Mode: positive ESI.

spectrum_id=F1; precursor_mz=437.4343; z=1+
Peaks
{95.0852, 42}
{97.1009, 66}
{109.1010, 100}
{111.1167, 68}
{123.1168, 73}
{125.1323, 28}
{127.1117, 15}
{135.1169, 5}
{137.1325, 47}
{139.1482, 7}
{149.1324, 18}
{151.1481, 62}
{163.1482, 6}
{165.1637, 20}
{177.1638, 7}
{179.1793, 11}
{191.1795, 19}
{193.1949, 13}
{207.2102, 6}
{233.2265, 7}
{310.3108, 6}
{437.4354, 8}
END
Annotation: The ion is C29H57O2+. Confidence 0.96. It comes off at 12.9 min.
Annotated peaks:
- 95.0852 = C7H11+
- 97.1009 = C7H13+
- 109.1010 = C8H13+
- 111.1167 = C8H15+
- 123.1168 = C9H15+
- 125.1323 = C9H17+
- 127.1117 = C8H15O+
- 135.1169 = C10H15+
- 137.1325 = C10H17+
- 139.1482 = C10H19+
- 149.1324 = C11H17+
- 151.1481 = C11H19+
- 163.1482 = C12H19+
- 165.1637 = C12H21+
- 177.1638 = C13H21+
- 179.1793 = C13H23+
- 191.1795 = C14H23+
- 193.1949 = C14H25+
- 207.2102 = C15H27+
- 233.2265 = C17H29+
- 437.4354 = precursor

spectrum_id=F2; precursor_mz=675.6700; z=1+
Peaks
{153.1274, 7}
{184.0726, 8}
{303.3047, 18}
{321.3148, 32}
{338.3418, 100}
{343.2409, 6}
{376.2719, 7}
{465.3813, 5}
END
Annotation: The ion is C44H87N2O2+. Confidence 0.98. It comes off at 14.0 min.
Annotated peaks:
- 153.1274 = C10H17O+
- 303.3047 = C22H39+
- 321.3148 = C22H41O+
- 338.3418 = C22H44NO+

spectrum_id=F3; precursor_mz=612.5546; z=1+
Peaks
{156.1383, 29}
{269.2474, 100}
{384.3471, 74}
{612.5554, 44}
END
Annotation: Best ion formula, uncertain: C37H74NO5+. Confidence 0.87. It comes off at 22.5 min.
Annotated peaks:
- 156.1383 = C9H18NO+
- 269.2474 = C17H33O2+
- 384.3471 = C23H46NO3+
- 612.5554 = precursor

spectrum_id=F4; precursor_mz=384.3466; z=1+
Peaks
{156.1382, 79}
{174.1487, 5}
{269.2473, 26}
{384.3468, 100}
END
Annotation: Likely formula C23H45NO3 ([M+H]+, ion C23H46NO3+). Confidence 0.90. It comes off at 13.2 min.
Annotated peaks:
- 156.1382 = C9H18NO+
- 174.1487 = C9H20NO2+
- 269.2473 = C17H33O2+
- 384.3468 = precursor

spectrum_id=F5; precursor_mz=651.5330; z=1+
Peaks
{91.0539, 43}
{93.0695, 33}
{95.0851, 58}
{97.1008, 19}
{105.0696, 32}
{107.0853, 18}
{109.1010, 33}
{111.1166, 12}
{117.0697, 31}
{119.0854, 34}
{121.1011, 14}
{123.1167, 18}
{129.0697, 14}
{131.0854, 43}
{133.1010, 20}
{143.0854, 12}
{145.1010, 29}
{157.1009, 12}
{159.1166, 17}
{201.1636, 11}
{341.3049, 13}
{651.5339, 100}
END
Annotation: The ion is C43H71O4+. Confidence 0.97. It comes off at 22.7 min.
Annotated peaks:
- 91.0539 = C7H7+
- 93.0695 = C7H9+
- 95.0851 = C7H11+
- 97.1008 = C7H13+
- 105.0696 = C8H9+
- 107.0853 = C8H11+
- 109.1010 = C8H13+
- 111.1166 = C8H15+
- 117.0697 = C9H9+
- 119.0854 = C9H11+
- 121.1011 = C9H13+
- 123.1167 = C9H15+
- 129.0697 = C10H9+
- 131.0854 = C10H11+
- 133.1010 = C10H13+
- 143.0854 = C11H11+
- 145.1010 = C11H13+
- 157.1009 = C12H13+
- 159.1166 = C12H15+
- 201.1636 = C15H21+
- 341.3049 = C21H41O3+
- 651.5339 = precursor

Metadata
Organism or sample type: Homo sapiens
Instrument: LTQ Velos ETD
Material: cerebrospinal fluid
Clinical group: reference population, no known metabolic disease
Method: LC-MS/MS lipidomics, positive mode
Title: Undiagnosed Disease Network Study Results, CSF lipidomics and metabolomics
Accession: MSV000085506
